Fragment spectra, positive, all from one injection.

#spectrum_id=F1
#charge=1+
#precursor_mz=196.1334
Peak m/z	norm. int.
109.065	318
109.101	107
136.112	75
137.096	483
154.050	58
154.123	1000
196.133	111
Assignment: The ion is C11H18NO2+. Observed at 277 s.
Fragment ions: 109.065: C7H9O+; 109.101: C8H13+; 136.112: C9H14N+; 137.096: C9H13O+; 154.123: C9H16NO+; 196.133: precursor

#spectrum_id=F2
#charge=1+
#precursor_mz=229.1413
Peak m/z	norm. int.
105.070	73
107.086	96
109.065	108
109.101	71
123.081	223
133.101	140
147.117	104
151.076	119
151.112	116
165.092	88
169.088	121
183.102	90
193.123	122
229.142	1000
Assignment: Ion C10H22NaO4+, likely [M+Na]+ of C10H22O4; structure open. This ion alone may not settle the call. Observed at 283 s.
Fragment ions: 105.070: C8H9+; 107.086: C8H11+; 109.065: C7H9O+; 109.101: C8H13+; 123.081: C8H11O+; 133.101: C10H13+; 151.112: C10H15O+; 229.142: precursor

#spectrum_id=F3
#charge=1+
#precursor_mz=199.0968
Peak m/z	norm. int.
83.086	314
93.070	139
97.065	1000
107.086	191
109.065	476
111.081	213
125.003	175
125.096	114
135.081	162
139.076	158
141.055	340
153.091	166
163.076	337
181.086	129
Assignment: The ion is C10H15O4+. Observed at 283 s.
Fragment ions: 83.086: C6H11+; 93.070: C7H9+; 97.065: C6H9O+; 107.086: C8H11+; 109.065: C7H9O+; 111.081: C7H11O+; 125.096: C8H13O+; 135.081: C9H11O+; 139.076: C8H11O2+; 141.055: C7H9O3+; 153.091: C9H13O2+; 163.076: C10H11O2+; 181.086: C10H13O3+

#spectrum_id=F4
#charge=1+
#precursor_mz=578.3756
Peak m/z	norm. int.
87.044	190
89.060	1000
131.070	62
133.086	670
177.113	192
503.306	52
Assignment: Ion C25H56NO13+, likely [M+NH4]+ of C25H52O13; structure open. Likely class: Organooxygen compounds. Observed at 286 s.
Fragment ions: 87.044: C4H7O2+; 89.060: C4H9O2+; 131.070: C6H11O3+; 133.086: C6H13O3+; 177.113: C8H17O4+; 503.306: C22H47O12+
Ranked candidates for C25H52O13 [M+NH4]+: COCCOCCOCCOCCOCCOCCOCCOCCOCCOCCOCCOCCO (0.30); CC(O)COCCOCCOCCOCCOCCOCCOCCOCCOCCOCCOCCO (0.13); OCCCOCCOCCOCCOCCOCCOCCOCCOCCOCCOCCOCCO (in silico) (0.04); not listed (0.53)

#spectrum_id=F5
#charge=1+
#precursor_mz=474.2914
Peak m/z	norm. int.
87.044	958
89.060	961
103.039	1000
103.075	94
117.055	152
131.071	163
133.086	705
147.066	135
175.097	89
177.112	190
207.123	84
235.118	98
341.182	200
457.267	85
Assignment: Ion C20H44NO11+, likely [M+NH4]+ of C20H40O11; structure open. Observed at 286 s.
Fragment ions: 87.044: C4H7O2+; 89.060: C4H9O2+; 103.039: C4H7O3+; 103.075: C5H11O2+; 117.055: C5H9O3+; 131.071: C6H11O3+; 133.086: C6H13O3+; 147.066: C6H11O4+; 175.097: C8H15O4+; 177.112: C8H17O4+; 207.123: C9H19O5+; 235.118: C10H19O6+; 341.182: C14H29O9+
Ranked candidates for C20H40O11 [M+NH4]+: CCOC(=O)COCCOCCOCCOCCOCCOCCOCCOCCO (in silico) (0.19); not listed (0.81)

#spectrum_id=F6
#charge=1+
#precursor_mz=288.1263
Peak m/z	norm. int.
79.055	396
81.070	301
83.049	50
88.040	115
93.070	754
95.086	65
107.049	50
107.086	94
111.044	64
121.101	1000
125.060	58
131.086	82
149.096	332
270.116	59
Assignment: Ion C13H22NO4S+, likely [M+H]+ of C13H21NO4S; structure open. Observed at 290 s.
Fragment ions: 79.055: C6H7+; 81.070: C6H9+; 83.049: C5H7O+; 88.040: C3H6NO2+; 93.070: C7H9+; 95.086: C7H11+; 107.049: C7H7O+; 107.086: C8H11+; 111.044: C6H7O2+; 121.101: C9H13+; 125.060: C7H9O2+; 131.086: C10H11+; 149.096: C10H13O+; 270.116: C13H20NO3S+

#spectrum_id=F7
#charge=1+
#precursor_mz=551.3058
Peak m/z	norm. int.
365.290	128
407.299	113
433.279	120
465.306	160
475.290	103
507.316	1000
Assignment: Ion C25H44N4NaO8+, likely [M+Na]+ of C25H44N4O8; structure open. This ion alone may not settle the call. Observed at 293 s.
Fragment ions: 465.306: C22H42N4NaO5+; 475.290: C23H40N4NaO5+; 507.316: C24H44N4NaO6+

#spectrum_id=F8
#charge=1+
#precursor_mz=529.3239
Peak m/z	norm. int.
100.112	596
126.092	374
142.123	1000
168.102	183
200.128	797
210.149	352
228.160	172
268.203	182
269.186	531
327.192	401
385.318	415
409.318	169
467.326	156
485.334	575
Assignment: Ion C25H45N4O8+, likely [M+H]+ of C25H44N4O8; structure open. Observed at 293 s.
Fragment ions: 100.112: C6H14N+; 126.092: C7H12NO+; 142.123: C8H16NO+; 168.102: C9H14NO2+; 200.128: C10H18NO3+; 210.149: C12H20NO2+; 228.160: C12H22NO3+; 268.203: C14H26N3O2+; 269.186: C14H25N2O3+; 327.192: C16H27N2O5+; 385.318: C20H41N4O3+; 409.318: C22H41N4O3+; 485.334: C24H45N4O6+

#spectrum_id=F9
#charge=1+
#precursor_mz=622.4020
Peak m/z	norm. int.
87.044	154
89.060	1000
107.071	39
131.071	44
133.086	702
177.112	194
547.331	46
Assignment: Ion C27H60NO14+, likely [M+NH4]+ of C27H56O14; structure open. Likely class: Organooxygen compounds. Observed at 294 s.
Fragment ions: 87.044: C4H7O2+; 89.060: C4H9O2+; 131.071: C6H11O3+; 133.086: C6H13O3+; 177.112: C8H17O4+; 547.331: C24H51O13+
Ranked candidates for C27H56O14 [M+NH4]+: COCCOCCOCCOCCOCCOCCOCCOCCOCCOCCOCCOCCOCCO (0.30); CC(O)COCCOCCOCCOCCOCCOCCOCCOCCOCCOCCOCCOCCO (in silico) (0.04); not listed (0.66)

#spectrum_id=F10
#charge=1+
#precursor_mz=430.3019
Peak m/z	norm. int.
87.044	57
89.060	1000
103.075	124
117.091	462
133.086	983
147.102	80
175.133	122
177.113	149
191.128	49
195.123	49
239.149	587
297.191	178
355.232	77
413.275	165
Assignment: Ion C19H44NO9+, likely [M+NH4]+ of C19H40O9; structure open. Observed at 295 s.
Fragment ions: 87.044: C4H7O2+; 89.060: C4H9O2+; 103.075: C5H11O2+; 117.091: C6H13O2+; 133.086: C6H13O3+; 147.102: C7H15O3+; 175.133: C9H19O3+; 177.113: C8H17O4+; 191.128: C9H19O4+; 195.123: C8H19O5+; 239.149: C10H23O6+; 297.191: C13H29O7+; 355.232: C16H35O8+; 413.275: C19H41O9+

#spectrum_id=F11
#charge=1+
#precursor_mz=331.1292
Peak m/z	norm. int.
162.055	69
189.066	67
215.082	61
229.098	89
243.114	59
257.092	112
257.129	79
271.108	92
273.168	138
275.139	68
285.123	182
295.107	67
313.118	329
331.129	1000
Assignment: The ion is C17H19N2O5+. Observed at 301 s.
Fragment ions: 162.055: C9H8NO2+; 189.066: C10H9N2O2+; 215.082: C12H11N2O2+; 229.098: C13H13N2O2+; 243.114: C14H15N2O2+; 257.092: C14H13N2O3+; 257.129: C15H17N2O2+; 271.108: C15H15N2O3+; 275.139: C15H19N2O3+; 285.123: C16H17N2O3+; 295.107: C17H15N2O3+; 313.118: C17H17N2O4+; 331.129: precursor

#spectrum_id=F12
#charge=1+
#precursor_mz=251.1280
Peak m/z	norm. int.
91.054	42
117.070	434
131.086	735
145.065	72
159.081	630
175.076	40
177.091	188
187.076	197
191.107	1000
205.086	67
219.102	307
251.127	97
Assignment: The ion is C14H19O4+. Observed at 304 s.
Fragment ions: 91.054: C7H7+; 117.070: C9H9+; 131.086: C10H11+; 145.065: C10H9O+; 159.081: C11H11O+; 177.091: C11H13O2+; 187.076: C12H11O2+; 191.107: C12H15O2+; 205.086: C12H13O3+; 219.102: C13H15O3+; 251.127: precursor

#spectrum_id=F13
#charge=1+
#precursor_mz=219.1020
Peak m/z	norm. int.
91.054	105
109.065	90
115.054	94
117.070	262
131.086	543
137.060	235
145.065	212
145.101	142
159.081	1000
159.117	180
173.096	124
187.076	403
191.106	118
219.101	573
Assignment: The ion is C13H15O3+. May be an in-source fragment of F12. Observed at 305 s.
Fragment ions: 91.054: C7H7+; 109.065: C7H9O+; 115.054: C9H7+; 117.070: C9H9+; 131.086: C10H11+; 137.060: C8H9O2+; 145.065: C10H9O+; 145.101: C11H13+; 159.081: C11H11O+; 173.096: C12H13O+; 187.076: C12H11O2+; 191.106: C12H15O2+; 219.101: precursor

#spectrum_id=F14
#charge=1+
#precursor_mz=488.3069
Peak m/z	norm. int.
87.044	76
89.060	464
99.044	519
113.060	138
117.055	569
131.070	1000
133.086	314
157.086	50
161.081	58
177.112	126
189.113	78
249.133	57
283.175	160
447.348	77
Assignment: Ion C21H46NO11+, likely [M+NH4]+ of C21H42O11; structure open. Observed at 306 s.
Fragment ions: 87.044: C4H7O2+; 89.060: C4H9O2+; 99.044: C5H7O2+; 113.060: C6H9O2+; 117.055: C5H9O3+; 131.070: C6H11O3+; 133.086: C6H13O3+; 157.086: C8H13O3+; 161.081: C7H13O4+; 177.112: C8H17O4+; 189.113: C9H17O4+; 249.133: C11H21O6+; 283.175: C12H27O7+
Ranked candidates for C21H42O11 [M+NH4]+: OCCOCCOCCOCCOCCOCCOCCOCCOCCOCC1CO1 (0.13); CCOC(=O)CCOCCOCCOCCOCCOCCOCCOCCOCCO (0.10); not listed (0.77)

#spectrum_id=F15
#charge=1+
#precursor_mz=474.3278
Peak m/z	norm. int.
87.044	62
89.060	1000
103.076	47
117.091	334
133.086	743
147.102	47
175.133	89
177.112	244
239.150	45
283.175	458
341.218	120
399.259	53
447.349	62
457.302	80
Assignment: Ion C21H48NO10+, likely [M+NH4]+ of C21H44O10; structure open. Likely class: Organooxygen compounds. Observed at 307 s.
Fragment ions: 87.044: C4H7O2+; 89.060: C4H9O2+; 103.076: C5H11O2+; 117.091: C6H13O2+; 133.086: C6H13O3+; 147.102: C7H15O3+; 175.133: C9H19O3+; 177.112: C8H17O4+; 239.150: C10H23O6+; 283.175: C12H27O7+; 341.218: C15H33O8+; 399.259: C18H39O9+; 457.302: C21H45O10+
Ranked candidates for C21H44O10 [M+NH4]+: CC(CO)OCC(C)OCC(C)OCCOCCOCCOCCOCCOCCO (in silico) (0.15); CC(O)COC(C)COC(C)COCCOCCOCCOCCOCCOCCO (in silico) (0.04); not listed (0.81)

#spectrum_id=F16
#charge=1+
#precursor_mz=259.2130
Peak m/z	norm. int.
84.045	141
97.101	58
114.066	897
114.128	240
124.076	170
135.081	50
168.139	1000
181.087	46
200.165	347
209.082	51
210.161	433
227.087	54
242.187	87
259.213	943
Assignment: Ion C12H27N4O2+, likely [M+H]+ of C12H26N4O2; structure open. Likely class: Carboxylic acids and derivatives. Observed at 308 s.
Fragment ions: 84.045: C4H6NO+; 97.101: C7H13+; 114.066: C4H8N3O+; 114.128: C7H16N+; 124.076: C7H10NO+; 135.081: C9H11O+; 168.139: C10H18NO+; 200.165: C11H22NO2+; 210.161: C11H20N3O+; 242.187: C12H24N3O2+; 259.213: precursor

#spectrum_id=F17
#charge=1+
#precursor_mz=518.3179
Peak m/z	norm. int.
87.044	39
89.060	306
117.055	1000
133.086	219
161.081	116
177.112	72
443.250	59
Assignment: Ion C22H48NO12+, likely [M+NH4]+ of C22H44O12; structure open. Likely class: Carboxylic acids and derivatives. Observed at 308 s.
Fragment ions: 89.060: C4H9O2+; 117.055: C5H9O3+; 133.086: C6H13O3+; 161.081: C7H13O4+; 177.112: C8H17O4+; 443.250: C19H39O11+
Ranked candidates for C22H44O12 [M+NH4]+: COC(=O)CCOCCOCCOCCOCCOCCOCCOCCOCCOCCO (0.25); COCCOCCOCCOCCOCCOCCOCCOCCOCCOCC(=O)OC (0.07); CCOC(=O)COCCOCCOCCOCCOCCOCCOCCOCCOCCO (in silico) (0.04); not listed (0.64)

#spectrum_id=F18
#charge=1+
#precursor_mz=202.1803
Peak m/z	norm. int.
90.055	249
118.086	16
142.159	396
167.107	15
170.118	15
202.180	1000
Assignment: Ion C11H24NO2+, likely [M+H]+ of C11H23NO2; structure open. Observed at 309 s.
Fragment ions: 90.055: C3H8NO2+; 142.159: C9H20N+; 202.180: precursor

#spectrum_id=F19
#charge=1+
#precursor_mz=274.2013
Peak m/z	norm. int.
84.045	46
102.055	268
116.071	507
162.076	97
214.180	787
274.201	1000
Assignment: The ion is C14H28NO4+. Likely class: Carboxylic acids and derivatives. Observed at 310 s.
Fragment ions: 84.045: C4H6NO+; 102.055: C4H8NO2+; 116.071: C5H10NO2+; 162.076: C6H12NO4+; 214.180: C12H24NO2+; 274.201: precursor

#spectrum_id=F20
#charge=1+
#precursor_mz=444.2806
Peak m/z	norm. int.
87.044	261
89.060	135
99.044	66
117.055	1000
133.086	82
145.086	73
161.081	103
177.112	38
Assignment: Ion C19H42NO10+, likely [M+NH4]+ of C19H38O10; structure open. Likely class: Carboxylic acids and derivatives. Observed at 314 s.
Fragment ions: 87.044: C4H7O2+; 89.060: C4H9O2+; 99.044: C5H7O2+; 117.055: C5H9O3+; 133.086: C6H13O3+; 145.086: C7H13O3+; 161.081: C7H13O4+
Ranked candidates for C19H38O10 [M+NH4]+: CCOC(=O)CCOCCOCCOCCOCCOCCOCCOCCO (0.30); CCOCCOCCOCCOCCOCCOCCOCCOCC(=O)OC (0.22); not listed (0.48)

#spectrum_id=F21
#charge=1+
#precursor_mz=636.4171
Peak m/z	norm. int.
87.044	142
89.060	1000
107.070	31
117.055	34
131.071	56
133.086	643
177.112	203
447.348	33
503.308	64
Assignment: Ion C28H62NO14+, likely [M+NH4]+ of C28H58O14; structure open. Likely class: Organooxygen compounds. Observed at 316 s.
Fragment ions: 87.044: C4H7O2+; 89.060: C4H9O2+; 131.071: C6H11O3+; 133.086: C6H13O3+; 177.112: C8H17O4+; 503.308: C22H47O12+
Ranked candidates for C28H58O14 [M+NH4]+: CCOCCOCCOCCOCCOCCOCCOCCOCCOCCOCCOCCOCCOCCO (0.19); OCCOCCOCCOCCOCCOCCOCCCCOCCOCCOCCOCCOCCOCCO (in silico) (0.13); not listed (0.68)

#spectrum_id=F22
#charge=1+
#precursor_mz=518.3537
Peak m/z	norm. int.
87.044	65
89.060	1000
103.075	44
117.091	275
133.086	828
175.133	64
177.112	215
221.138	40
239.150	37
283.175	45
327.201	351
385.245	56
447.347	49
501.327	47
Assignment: Ion C23H52NO11+, likely [M+NH4]+ of C23H48O11; structure open. Likely class: Organooxygen compounds. Observed at 317 s.
Fragment ions: 87.044: C4H7O2+; 89.060: C4H9O2+; 103.075: C5H11O2+; 117.091: C6H13O2+; 133.086: C6H13O3+; 175.133: C9H19O3+; 177.112: C8H17O4+; 283.175: C12H27O7+; 327.201: C14H31O8+; 385.245: C17H37O9+; 501.327: C23H49O11+
Ranked candidates for C23H48O11 [M+NH4]+: CC(CO)OCC(C)OCC(C)OCCOCCOCCOCCOCCOCCOCCO (in silico) (0.16); not listed (0.84)

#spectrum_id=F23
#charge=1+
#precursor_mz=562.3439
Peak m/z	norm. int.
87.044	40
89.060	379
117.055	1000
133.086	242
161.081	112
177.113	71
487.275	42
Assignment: Ion C24H52NO13+, likely [M+NH4]+ of C24H48O13; structure open. Observed at 318 s.
Fragment ions: 87.044: C4H7O2+; 89.060: C4H9O2+; 117.055: C5H9O3+; 133.086: C6H13O3+; 161.081: C7H13O4+; 177.113: C8H17O4+; 487.275: C21H43O12+
Ranked candidates for C24H48O13 [M+NH4]+: COCCOCCOCCOCCOCCOCCOCCOCCOCCOCCOCC(=O)OC (0.31); COC(=O)CCOCCOCCOCCOCCOCCOCCOCCOCCOCCOCCO (0.24); COCCOCCOCCOCCOCCOCCOCCOCCOCCOCCOCCC(=O)O (0.03); not listed (0.42)

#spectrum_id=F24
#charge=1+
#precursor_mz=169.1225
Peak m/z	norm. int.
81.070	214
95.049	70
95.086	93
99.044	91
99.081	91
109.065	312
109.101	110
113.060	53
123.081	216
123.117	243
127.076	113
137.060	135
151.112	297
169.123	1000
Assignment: The ion is C10H17O2+. Observed at 319 s.
Fragment ions: 81.070: C6H9+; 95.049: C6H7O+; 95.086: C7H11+; 99.044: C5H7O2+; 99.081: C6H11O+; 109.065: C7H9O+; 109.101: C8H13+; 113.060: C6H9O2+; 123.081: C8H11O+; 123.117: C9H15+; 127.076: C7H11O2+; 151.112: C10H15O+; 169.123: precursor

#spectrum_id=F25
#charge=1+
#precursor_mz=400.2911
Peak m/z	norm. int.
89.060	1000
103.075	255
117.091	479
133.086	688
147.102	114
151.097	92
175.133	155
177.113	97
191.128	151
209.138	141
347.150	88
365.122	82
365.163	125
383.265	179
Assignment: Ion C18H42NO8+, likely [M+NH4]+ of C18H38O8; structure open. Likely class: Organooxygen compounds. Observed at 319 s.
Fragment ions: 89.060: C4H9O2+; 103.075: C5H11O2+; 117.091: C6H13O2+; 133.086: C6H13O3+; 147.102: C7H15O3+; 151.097: C6H15O4+; 175.133: C9H19O3+; 177.113: C8H17O4+; 191.128: C9H19O4+; 209.138: C9H21O5+; 383.265: C18H39O8+
Ranked candidates for C18H38O8 [M+NH4]+: CC(CO)OCC(C)OCC(C)OCC(C)OCCOCCOCCO (in silico) (0.06); OCCCOCCCOCCCOCCCOCCOCCOCCO (in silico) (0.04); not listed (0.90)

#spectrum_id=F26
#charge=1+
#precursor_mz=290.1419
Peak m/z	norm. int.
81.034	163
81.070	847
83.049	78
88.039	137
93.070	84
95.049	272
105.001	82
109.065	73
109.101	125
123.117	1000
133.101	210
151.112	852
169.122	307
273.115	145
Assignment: Ion C13H24NO4S+, likely [M+H]+ of C13H23NO4S; structure open. Observed at 321 s.
Fragment ions: 81.034: C5H5O+; 81.070: C6H9+; 83.049: C5H7O+; 88.039: C3H6NO2+; 93.070: C7H9+; 95.049: C6H7O+; 105.001: C3H5O2S+; 109.065: C7H9O+; 109.101: C8H13+; 123.117: C9H15+; 133.101: C10H13+; 151.112: C10H15O+; 169.122: C10H17O2+; 273.115: C13H21O4S+

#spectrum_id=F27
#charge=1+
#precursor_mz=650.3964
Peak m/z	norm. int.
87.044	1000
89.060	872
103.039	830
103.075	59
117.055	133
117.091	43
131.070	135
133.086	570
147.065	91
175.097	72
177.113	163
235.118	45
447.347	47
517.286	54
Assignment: Ion C28H60NO15+, likely [M+NH4]+ of C28H56O15; structure open. Likely class: Carboxylic acids and derivatives. Observed at 323 s.
Fragment ions: 87.044: C4H7O2+; 89.060: C4H9O2+; 103.039: C4H7O3+; 103.075: C5H11O2+; 117.055: C5H9O3+; 117.091: C6H13O2+; 131.070: C6H11O3+; 133.086: C6H13O3+; 147.065: C6H11O4+; 175.097: C8H15O4+; 177.113: C8H17O4+; 235.118: C10H19O6+; 517.286: C22H45O13+
Ranked candidates for C28H56O15 [M+NH4]+: CCOC(=O)COCCOCCOCCOCCOCCOCCOCCOCCOCCOCCOCCOCCO (in silico) (0.06); COC(=O)CCOCCOCCOCCOCCOCCOCCOCCOCCOCCOCCOCCOCCO (0.04); not listed (0.90)

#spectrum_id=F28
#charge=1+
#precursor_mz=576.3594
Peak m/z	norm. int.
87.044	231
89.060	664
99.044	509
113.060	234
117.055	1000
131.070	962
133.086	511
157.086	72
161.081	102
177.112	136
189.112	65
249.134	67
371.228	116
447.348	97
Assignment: Ion C25H54NO13+, likely [M+NH4]+ of C25H50O13; structure open. Likely class: Carboxylic acids and derivatives. Observed at 324 s.
Fragment ions: 87.044: C4H7O2+; 89.060: C4H9O2+; 99.044: C5H7O2+; 113.060: C6H9O2+; 117.055: C5H9O3+; 131.070: C6H11O3+; 133.086: C6H13O3+; 157.086: C8H13O3+; 161.081: C7H13O4+; 177.112: C8H17O4+; 189.112: C9H17O4+; 249.134: C11H21O6+; 371.228: C16H35O9+
Ranked candidates for C25H50O13 [M+NH4]+: CCOCCOCCOCCOCCOCCOCCOCCOCCOCCOCCOCC(=O)OC (0.29); CCOC(=O)CCOCCOCCOCCOCCOCCOCCOCCOCCOCCOCCO (0.06); not listed (0.65)

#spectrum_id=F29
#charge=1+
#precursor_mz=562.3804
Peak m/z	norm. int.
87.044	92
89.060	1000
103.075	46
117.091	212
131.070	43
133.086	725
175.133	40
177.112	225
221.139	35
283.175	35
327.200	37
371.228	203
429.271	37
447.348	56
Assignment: Ion C25H56NO12+, likely [M+NH4]+ of C25H52O12; structure open. Likely class: Organooxygen compounds. Observed at 326 s.
Fragment ions: 87.044: C4H7O2+; 89.060: C4H9O2+; 103.075: C5H11O2+; 117.091: C6H13O2+; 131.070: C6H11O3+; 133.086: C6H13O3+; 177.112: C8H17O4+; 371.228: C16H35O9+
Ranked candidates for C25H52O12 [M+NH4]+: CC(C)OCCOCCOCCOCCOCCOCCOCCOCCOCCOCCOCCO (0.06); CCOCCOCCOCCOCCOCCOCCOCCOCCOCCOCCOCCOC (0.05); CC(COCCOCCOCCOCCOCCO)OCC(C)OCC(C)OCCOCCOCCO (in silico) (0.04); not listed (0.85)

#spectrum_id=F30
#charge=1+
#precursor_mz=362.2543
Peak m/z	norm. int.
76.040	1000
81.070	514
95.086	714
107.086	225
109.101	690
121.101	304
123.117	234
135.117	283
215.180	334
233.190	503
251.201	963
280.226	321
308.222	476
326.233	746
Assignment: Ion C18H36NO6+, likely [M+H]+ of C18H35NO6; structure open. Observed at 326 s.
Fragment ions: 76.040: C2H6NO2+; 81.070: C6H9+; 95.086: C7H11+; 107.086: C8H11+; 109.101: C8H13+; 121.101: C9H13+; 123.117: C9H15+; 135.117: C10H15+; 215.180: C16H23+; 233.190: C16H25O+; 251.201: C16H27O2+; 280.226: C17H30NO2+; 308.222: C18H30NO3+; 326.233: C18H32NO4+
Ranked candidates for C18H35NO6 [M+H]+: O=C(O)CNC(=O)CCCCCCCC(O)C(O)CCCCCCO (in silico) (0.16); not listed (0.84)

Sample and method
Source: Pseudo-nitzschia delicatissima
Instrument: Q-Exactive
Material: culture dissolved organic matter
Extract: filtered (DOM)
Title: Pseudonitzschia Metabolomes
